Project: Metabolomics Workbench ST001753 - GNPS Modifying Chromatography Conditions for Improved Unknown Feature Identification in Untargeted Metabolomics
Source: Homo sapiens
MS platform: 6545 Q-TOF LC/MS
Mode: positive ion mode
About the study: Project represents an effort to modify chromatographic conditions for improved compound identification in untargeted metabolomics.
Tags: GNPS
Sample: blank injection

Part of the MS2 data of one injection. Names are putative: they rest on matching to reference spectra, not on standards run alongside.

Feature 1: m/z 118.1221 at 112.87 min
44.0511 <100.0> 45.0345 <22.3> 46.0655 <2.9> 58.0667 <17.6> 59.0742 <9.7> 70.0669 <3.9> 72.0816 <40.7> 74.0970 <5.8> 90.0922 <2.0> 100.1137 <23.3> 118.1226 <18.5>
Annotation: Level 2: N,N-Diethylethanolamine | C6H15NO | [M+H]+ | CCN(CC)CCO.
Fragment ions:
  45.0345 = C2H5O+ loss of C4H11N
  46.0655 = C2H8N+ loss of C4H8O
  72.0816 = C4H10N+ loss of C2H6O
  74.0970 = C4H12N+ loss of C2H4O
  118.1226 = C6H16NO+ precursor

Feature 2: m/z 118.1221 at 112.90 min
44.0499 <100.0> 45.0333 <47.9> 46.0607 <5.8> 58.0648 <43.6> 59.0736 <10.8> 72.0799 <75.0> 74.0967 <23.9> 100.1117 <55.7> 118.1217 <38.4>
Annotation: C6H15NO, seen as [M+H]+. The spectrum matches N,N-Diethylethanolamine, CCN(CC)CCO (MSI level 2). No standard was run, so an isomer is possible.
Fragment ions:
  44.0499 = C2H6N+ loss of C4H10O
  45.0333 = C2H5O+ loss of C4H11N
  58.0648 = C3H8N+ loss of C3H8O
  72.0799 = C4H10N+ loss of C2H6O
  74.0967 = C4H12N+ loss of C2H4O
  100.1117 = C6H14N+ loss of H2O
  118.1217 = C6H16NO+ precursor

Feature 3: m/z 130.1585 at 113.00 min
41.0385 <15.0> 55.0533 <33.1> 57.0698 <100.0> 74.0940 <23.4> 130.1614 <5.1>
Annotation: The ion is C8H20N+. Confidence 1.00.
Fragment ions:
  41.0385 = C3H5+ loss of C5H15N
  55.0533 = C4H7+ loss of C4H13N
  57.0698 = C4H9+ loss of C4H11N

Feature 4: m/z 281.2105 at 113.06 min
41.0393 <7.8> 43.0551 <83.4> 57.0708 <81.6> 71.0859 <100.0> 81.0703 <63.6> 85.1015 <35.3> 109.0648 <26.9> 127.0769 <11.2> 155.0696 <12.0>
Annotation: The ion is C17H29O3+. Confidence 0.99.
Fragment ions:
  41.0393 = C3H5+
  43.0551 = C3H7+
  57.0708 = C4H9+
  71.0859 = C5H11+
  81.0703 = C6H9+
  85.1015 = C6H13+
  109.0648 = C7H9O+
  155.0696 = C8H11O3+

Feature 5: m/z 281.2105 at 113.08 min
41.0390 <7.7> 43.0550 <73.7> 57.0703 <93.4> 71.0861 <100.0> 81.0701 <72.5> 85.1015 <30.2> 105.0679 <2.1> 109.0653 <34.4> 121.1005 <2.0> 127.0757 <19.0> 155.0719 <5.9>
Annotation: The ion is C17H29O3+. Confidence 0.99.
Fragment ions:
  41.0390 = C3H5+
  43.0550 = C3H7+
  57.0703 = C4H9+
  71.0861 = C5H11+
  81.0701 = C6H9+
  85.1015 = C6H13+
  109.0653 = C7H9O+
  127.0757 = C7H11O2+

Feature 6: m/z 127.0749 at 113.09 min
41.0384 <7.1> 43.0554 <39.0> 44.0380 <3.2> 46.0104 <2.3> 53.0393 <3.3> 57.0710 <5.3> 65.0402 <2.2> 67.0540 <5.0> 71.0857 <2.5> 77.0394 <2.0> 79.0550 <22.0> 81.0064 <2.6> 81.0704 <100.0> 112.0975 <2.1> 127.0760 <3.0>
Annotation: Likely formula C7H10O2 ([M+H]+, ion C7H11O2+). Confidence 0.91.
Fragment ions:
  41.0384 = C3H5+ loss of C4H6O2
  57.0710 = C4H9+ loss of C3H2O2
  67.0540 = C5H7+ loss of C2H4O2
  79.0550 = C6H7+ loss of CH4O2
  81.0704 = C6H9+ loss of CH2O2
  127.0760 = C7H11O2+ precursor

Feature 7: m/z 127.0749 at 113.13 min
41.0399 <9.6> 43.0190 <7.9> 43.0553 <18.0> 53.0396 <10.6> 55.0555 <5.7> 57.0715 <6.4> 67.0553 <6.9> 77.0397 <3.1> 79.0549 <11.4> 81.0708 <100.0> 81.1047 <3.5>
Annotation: The ion is C7H11O2+. Confidence 1.00.
Fragment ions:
  43.0553 = C3H7+ loss of C4H4O2
  53.0396 = C4H5+ loss of C3H6O2
  67.0553 = C5H7+ loss of C2H4O2
  79.0549 = C6H7+ loss of CH4O2
  81.0708 = C6H9+ loss of CH2O2

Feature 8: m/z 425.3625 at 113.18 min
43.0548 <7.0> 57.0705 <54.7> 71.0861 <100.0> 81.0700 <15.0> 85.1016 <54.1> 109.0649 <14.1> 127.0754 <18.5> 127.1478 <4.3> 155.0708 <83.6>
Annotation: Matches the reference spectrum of DINCH. Formula C26H48O4, ion [M+H]+, structure CC(C)CCCCCCOC(=O)C1CCCCC1C(=O)OCCCCCCC(C)C.
Fragment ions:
  57.0705 = C4H9+
  71.0861 = C5H11+
  81.0700 = C6H9+
  85.1016 = C6H13+
  109.0649 = C7H9O+
  127.0754 = C7H11O2+
  127.1478 = C9H19+
  155.0708 = C8H11O3+
